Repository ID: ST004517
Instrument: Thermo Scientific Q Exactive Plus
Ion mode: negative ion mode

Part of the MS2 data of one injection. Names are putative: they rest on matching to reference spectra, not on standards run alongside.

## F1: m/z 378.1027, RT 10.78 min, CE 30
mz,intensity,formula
79.9572,10,
109.0293,35,
146.0380,14,
172.0532,20,
185.0609,26,
213.0569,25,
298.1454,999,C18H20NO3- loss of SO3
298.1809,20,
299.1485,57,
378.1024,533,C18H20NO6S- (precursor)
Identity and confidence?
Ion C18H20NO6S-, likely [M-H]- of C18H21NO6S; structure open.

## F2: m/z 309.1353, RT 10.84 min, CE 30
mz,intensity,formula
80.9653,70,
96.9603,136,
163.0411,84,C9H7O3-
165.0561,94,C9H9O3-
167.0354,360,C8H7O4-
180.0433,275,C9H8O4-•
181.0515,105,C9H9O4-
182.0585,260,C9H10O4-•
195.0667,66,C10H11O4-
201.0925,103,C13H13O2-
218.0952,317,C13H14O3-•
233.1190,714,C14H17O3- loss of C2H4O3
235.0982,858,C13H15O4- loss of C3H6O2
236.0993,62,
250.1217,999,C14H18O4-•
265.1450,521,C15H21O4- loss of CO2
277.1089,99,C15H17O5- loss of CH4O
309.1356,775,C16H21O6- (precursor)
What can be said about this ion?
Best ion formula, uncertain: C16H21O6-.

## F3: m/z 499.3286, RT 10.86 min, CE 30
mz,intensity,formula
68.0004,178,
87.0451,23,
193.2001,30,
331.2128,26,
361.2723,29,
363.2541,42,C22H35O4-
373.2719,29,
435.3116,70,C26H43O5- loss of CH2O2 + H2O
453.3225,999,C26H45O6- loss of CH2O2
454.3239,155,
499.3304,143,C27H47O8- (precursor)
What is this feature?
Composition C27H47O8-; not identified further.

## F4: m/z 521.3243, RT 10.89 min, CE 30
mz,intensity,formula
57.9275,52,
70.0299,36,C3H4NO-
96.0093,430,C4H2NO2-
113.0360,27,C4H5N2O2-
114.0198,115,C4H4NO3-
131.0462,142,C4H7N2O3-
135.9157,11,
153.1668,13,
220.0038,12,
287.1293,12,
304.2714,12,
347.2677,12,
370.2767,33,C24H36NO2-
388.2845,65,C24H38NO3-
406.2988,62,C27H38N2O-•
408.0687,12,
503.3125,82,C28H43N2O6- loss of H2O
521.3240,999,C28H45N2O7- (precursor)
What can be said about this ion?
[M-H]- of C28H46N2O7. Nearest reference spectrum Asn-CA, CC(CCC(=O)NC(CC(N)=O)C(=O)O)C1CCC2C3C(O)CC4CC(O)CCC4(C)C3CC(O)C12C; the fit is partial, so an isomer is as likely.

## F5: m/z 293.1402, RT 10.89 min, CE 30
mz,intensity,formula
71.0503,71,C4H7O-
99.0454,39,
115.0401,999,C5H7O3-
162.0688,569,C10H10O2-•
163.0760,63,C10H11O2-
169.8580,27,
177.0921,845,C11H13O2-
178.0958,48,
216.1161,159,C14H16O2-•
231.1393,318,C15H19O2- loss of CH2O3
293.1410,79,C16H21O5- (precursor)
What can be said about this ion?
Composition C16H21O5-; not identified further.

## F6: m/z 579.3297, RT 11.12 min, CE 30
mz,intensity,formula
71.0139,72,C3H3O2-
73.0407,31,C2H5N2O-
74.0247,76,C2H4NO2-
88.0402,48,C3H6NO2-
115.0037,132,C4H3O4-
132.0301,47,C4H6NO4-
203.7675,12,
223.0997,11,
367.3485,11,
393.9924,11,
445.3076,88,C26H41N2O4-
463.3185,96,C26H43N2O5-
464.3019,340,C26H42NO6-
465.3017,52,
514.4472,12,
535.3399,47,C29H47N2O7- loss of CO2
536.3431,15,
579.3292,999,C30H47N2O9- (precursor)
Annotation?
Composition C30H47N2O9-; not identified further. Likely class: Steroids and steroid derivatives.

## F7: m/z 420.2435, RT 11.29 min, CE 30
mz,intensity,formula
61.9884,12,
74.0248,6,C2H4NO2-
79.9575,57,
80.9650,15,HO3S-
105.0620,6,
106.9810,29,C2H3O3S-
124.0077,24,C2H6NO3S-
193.2359,6,
290.1437,80,C13H24NO4S-
420.2427,999,C20H38NO6S- (precursor)
What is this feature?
Composition C20H38NO6S-; not identified further. Likely class: Fatty Acyls.

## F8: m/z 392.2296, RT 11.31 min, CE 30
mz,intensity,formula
61.9884,999,
74.0248,107,C2H4NO2-
75.9994,13,
108.1209,13,
125.1003,12,
150.0688,38,
162.0687,123,C10H10O2-•
163.0758,20,
170.1180,18,
177.0923,89,C11H13O2-
177.8937,11,
214.1087,325,C10H16NO4-
215.1115,13,
215.8922,12,
315.1861,16,
324.1348,13,
374.1934,56,
Best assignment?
Level 4: C18H34NO8-.

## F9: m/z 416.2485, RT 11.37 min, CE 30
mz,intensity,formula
73.9137,19,
86.0247,84,C3H4NO2-
86.9888,19,
96.9507,22,
102.9261,21,
105.0443,22,
120.0126,59,C3H6NO2S-
171.1031,114,C9H15O3-
195.1400,63,C12H19O2-
277.2188,58,
278.2233,23,
295.2276,225,C18H31O3-
329.2164,576,C18H33O3S- loss of C3H5NO2
330.2188,44,
357.2836,25,
416.2484,999,C21H38NO5S- (precursor)
Identity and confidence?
Ion C21H38NO5S-, likely [M-H]- of C21H39NO5S; structure open.

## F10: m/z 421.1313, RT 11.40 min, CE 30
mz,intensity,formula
79.9575,259,
80.9653,146,HO3S-
163.0769,40,C10H11O2-
177.0919,13,C11H13O2-
243.0330,51,C10H11O5S-
341.1751,14,
369.9405,9,
403.2484,9,
421.1309,999,C19H26NaO7S- (precursor)
What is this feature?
Ion C19H26NaO7S-, likely [M+Na-2H]- of C19H28O7S; structure open. This ion alone may not settle the call.

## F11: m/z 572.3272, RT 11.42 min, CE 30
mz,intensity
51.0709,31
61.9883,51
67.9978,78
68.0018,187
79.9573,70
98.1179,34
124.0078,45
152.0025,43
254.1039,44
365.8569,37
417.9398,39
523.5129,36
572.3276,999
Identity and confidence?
Unknown.

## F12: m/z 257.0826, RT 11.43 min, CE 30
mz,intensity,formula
83.0502,15,
93.0346,60,C6H5O-
106.0425,213,C7H6O-•
107.0503,311,C7H7O-
108.0218,45,
121.0293,28,C7H5O2-
124.0770,17,
144.9436,17,
213.0925,681,C14H13O2- loss of CO2
214.0959,49,
257.0824,999,C15H13O4- (precursor)
Annotation?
Ion C15H13O4-, likely [M-H]- of C15H14O4; structure open.

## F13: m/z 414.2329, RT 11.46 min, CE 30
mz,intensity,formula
52.0290,19,
61.9886,27,
120.0126,999,C3H6NO2S-
272.1394,19,
293.2136,30,
357.0638,30,
414.2338,203,C21H36NO5S- (precursor)
Identity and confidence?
Ion C21H36NO5S-, likely [M-H]- of C21H37NO5S; structure open.

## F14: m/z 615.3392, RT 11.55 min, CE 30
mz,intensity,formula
59.0139,52,C2H3O2-
96.9598,55,
407.2783,66,
530.1400,51,
569.3331,999,C30H49O10- loss of CH2O2
570.3375,245,
Which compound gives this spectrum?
Composition C31H51O12-; not identified further.

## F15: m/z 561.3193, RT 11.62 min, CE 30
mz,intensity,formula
68.9980,14,
82.0298,34,C4H4NO-
96.0091,20,
110.0249,97,C5H4NO2-
141.0768,9,
154.0147,646,C6H4NO4-
155.0185,15,
229.9105,11,
248.8695,9,
360.3711,10,
364.0580,9,
368.2611,11,
370.2758,31,C24H36NO2-
388.2856,51,C24H38NO3-
406.2963,88,C24H40NO4-
446.8712,10,
545.4731,10,
561.3185,999,C30H45N2O8- (precursor)
What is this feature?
Ion C30H45N2O8-, likely [M-H]- of C30H46N2O8; structure open.

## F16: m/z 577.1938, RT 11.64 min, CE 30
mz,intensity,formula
105.0554,27,
121.0295,999,C7H5O2-
207.2587,28,
225.0565,40,
233.9078,26,
313.0727,43,C17H13O6-
577.1937,714,C28H33O13- (precursor)
What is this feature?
Best ion formula, uncertain: C28H33O13-.

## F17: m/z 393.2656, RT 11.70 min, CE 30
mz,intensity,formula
69.0345,5,C4H5O-
237.1865,6,C15H25O2-
275.2018,10,C18H27O2-
311.2383,6,C22H31O- loss of CH6O4
329.2490,37,C22H33O2- loss of CH2O2 + H2O
349.2757,20,C22H37O3- loss of CO2
375.2537,7,C23H35O4- loss of H2O
393.2650,999,C23H37O5- (precursor)
What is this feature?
Composition C23H37O5-; not identified further.

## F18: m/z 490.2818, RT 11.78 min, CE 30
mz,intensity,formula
61.9884,542,
74.0248,27,
84.0092,999,C3H2NO2-
85.0125,11,
94.9671,11,
405.2654,35,
446.2928,24,
Identity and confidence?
Precursor ion composition C27H40NO7-; no structure assigned.

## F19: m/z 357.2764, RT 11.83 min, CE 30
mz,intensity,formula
75.0086,20,
85.0295,19,
94.8834,14,
129.1034,49,C6H13N2O-
131.0826,999,C5H11N2O2-
173.0932,254,C7H13N2O3-
357.2759,559,C19H37N2O4- (precursor)
What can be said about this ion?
Best ion formula, uncertain: C19H37N2O4-.

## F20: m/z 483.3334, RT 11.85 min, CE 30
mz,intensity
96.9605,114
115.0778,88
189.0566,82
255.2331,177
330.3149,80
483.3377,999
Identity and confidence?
No confident match or formula.

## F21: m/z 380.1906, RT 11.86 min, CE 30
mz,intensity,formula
56.9804,211,C2HS-
68.0103,86,
74.0070,18,
82.9961,46,C4H3S-
92.8967,12,
99.9989,216,
110.9910,16,
120.0125,118,C3H6NO2S-
121.0118,53,C7H5S-
139.0223,999,C7H7OS-
140.0257,18,
153.1286,161,C10H17O-
183.0122,254,C8H7O3S-
259.1701,19,
278.7291,12,
293.1588,47,C17H25O2S- loss of C3H5NO2
380.1897,25,C20H30NO4S- (precursor)
Annotation?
Formula C20H31NO4S ([M-H]-), rings plus double bonds: 6. No structure assigned.

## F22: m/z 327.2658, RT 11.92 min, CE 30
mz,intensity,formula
94.0299,14,C5H4NO-
102.9486,69,
119.0060,12,
145.0982,289,C6H13N2O2-
146.9385,81,
154.8712,13,
162.0293,16,
171.1039,20,
190.9287,68,
198.1860,18,C12H24NO-
247.2066,23,C17H27O- loss of CH8N2O2
266.8190,13,
283.2749,32,C17H35N2O- loss of CO2
309.2089,18,
321.0408,15,
327.2654,999,C18H35N2O3- (precursor)
What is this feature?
Ion C18H35N2O3-, likely [M-H]- of C18H36N2O3; structure open.
Ranked candidates for C18H36N2O3 [M-H]-: Lauroyl Lysine, CCCCCCCCCCCC(=O)NCCCCC(N)C(=O)O: 0.25 | Lys-C12:0, CCCCCCCCCCCC(=O)NC(CCCCN)C(=O)O: 0.15 | other: 0.60

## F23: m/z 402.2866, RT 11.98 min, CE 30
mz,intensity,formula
54.0184,47,
170.8981,48,
185.9604,42,
195.8258,40,
203.0046,38,
224.1649,90,C13H22NO2-
226.1812,281,C13H24NO2-
245.2012,45,
320.2621,81,
338.2697,221,C20H36NO3- loss of CH2O2 + H2O
356.1859,60,
356.2811,999,C20H38NO4- loss of CH2O2
402.2862,89,C21H40NO6- (precursor)
Annotation?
Composition C21H40NO6-; not identified further.

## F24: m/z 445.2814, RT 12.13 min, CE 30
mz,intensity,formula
52.0153,17,
55.0627,16,
59.0140,166,C2H3O2-
60.9489,16,
71.0139,124,C3H3O2-
89.0245,149,C3H5O3-
183.1394,24,C11H19O2-
195.1389,55,C12H19O2-
251.2097,20,
277.2165,82,C18H29O2-
284.9674,18,
295.2281,353,C18H31O3-
313.2373,52,C18H33O4-
423.6949,18,
427.2878,21,
445.2823,999,C23H41O8- (precursor)
Which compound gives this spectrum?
Best ion formula, uncertain: C23H41O8-. This ion alone may not settle the call.

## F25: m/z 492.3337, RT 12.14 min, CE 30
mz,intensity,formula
61.9883,10,
74.0248,418,C2H4NO2-
78.9590,20,
84.0085,12,
96.9594,11,
118.0507,32,C4H8NO3-
152.9957,27,
230.2272,11,
386.3064,57,C25H40NO2-
387.0844,10,
430.2943,86,
448.3067,503,C26H42NO5- loss of C2H4O
449.3112,53,
492.3339,999,C28H46NO6- (precursor)
Identity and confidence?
Ion C28H46NO6-, likely [M-H]- of C28H47NO6; structure open. Likely class: Steroids and steroid derivatives.
Ranked candidates for C28H47NO6 [M-H]-: Thr-UDCA, CC(O)C(NC(=O)CCC(C)C1CCC2C3C(O)CC4CC(O)CCC4(C)C3CCC12C)C(=O)O: 0.11 | Thr-HDCA, CC(O)C(NC(=O)CCC(C)C1CCC2C3CC(O)C4CC(O)CCC4(C)C3CCC12C)C(=O)O (in silico): 0.03 | other: 0.86

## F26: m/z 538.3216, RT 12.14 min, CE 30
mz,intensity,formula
56.0399,7,
96.9599,9,
100.0407,9,C4H6NO2-
148.0438,250,C5H10NO2S- (piece *NC(CCSC)C(=O)O)
259.0396,9,
428.3156,20,C27H42NO3-
442.7888,9,
446.3271,32,C27H44NO4- loss of C2H4O2S
460.3059,10,C27H42NO5- loss of C2H6OS
490.3177,18,C28H44NO6- loss of CH4S
538.3214,999,C29H48NO6S- (precursor)
Which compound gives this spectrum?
Putatively Met-CA (C29H49NO6S, [M-H]-): CSCCC(NC(=O)CCC(C)C1CCC2C3C(O)CC4CC(O)CCC4(C)C3CC(O)C12C)C(=O)O

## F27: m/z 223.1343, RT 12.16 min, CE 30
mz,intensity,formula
86.0155,37,
151.0402,42,C8H7O3- loss of C5H12
166.0636,508,C9H10O3-•
176.8378,93,
177.0650,35,
195.1390,532,C12H19O2- loss of CO
202.2436,42,
223.1340,999,C13H19O3- (precursor)
Annotation?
Ion C13H19O3-, likely [M-H]- of C13H20O3; structure open.

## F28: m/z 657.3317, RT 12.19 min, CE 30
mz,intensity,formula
57.0346,10,
67.9198,33,
73.0357,13,
73.0402,41,
75.0087,101,C2H3O3-
79.9574,13,
85.0295,75,C4H5O2-
96.9600,999,HO4S-
113.0244,57,C5H5O3-
481.2989,65,C27H45O5S-
559.3650,50,C33H51O7- loss of H2O4S
577.3748,419,C33H53O8- loss of SO3
578.3773,59,
657.3311,799,C33H53O11S- (precursor)
What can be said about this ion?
Ion C33H53O11S-, likely [M-H]- of C33H54O11S; structure open. Likely class: Steroids and steroid derivatives.
Ranked candidates for C33H54O11S [M-H]-: CC(C)CCCC(C)C1CCC2C3CC(OS(=O)(=O)O)C4CC(OC5OC(C(=O)O)C(O)C(O)C5O)CCC4(C)C3=CCC12C (in silico): 0.13 | CC(C)C(CCC(C)C1CCC2C3CC=C4CC(OS(=O)(=O)O)CCC4(C)C3CCC12C)OC1OC(C(=O)O)C(O)C(O)C1O: 0.11 | other: 0.76

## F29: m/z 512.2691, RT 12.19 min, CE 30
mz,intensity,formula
56.9183,12,
56.9214,53,
59.0137,8,C2H3O2-
61.9883,9,
79.9575,50,
80.9652,16,HO3S-
96.9599,21,HO4S-
99.0451,8,C5H7O2-
106.9808,30,C2H3O3S-
117.0559,11,C5H9O3-
162.0686,15,C10H10O2-•
177.0929,15,C11H13O2-
211.0144,7,
332.1888,11,C16H30NO4S-
334.1696,109,C15H28NO5S-
494.2576,44,C26H40NO6S- loss of H2O
495.2666,7,
512.2690,999,C26H42NO7S- (precursor)
Best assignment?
Ion C26H42NO7S-, likely [M-H]- of C26H43NO7S; structure open.
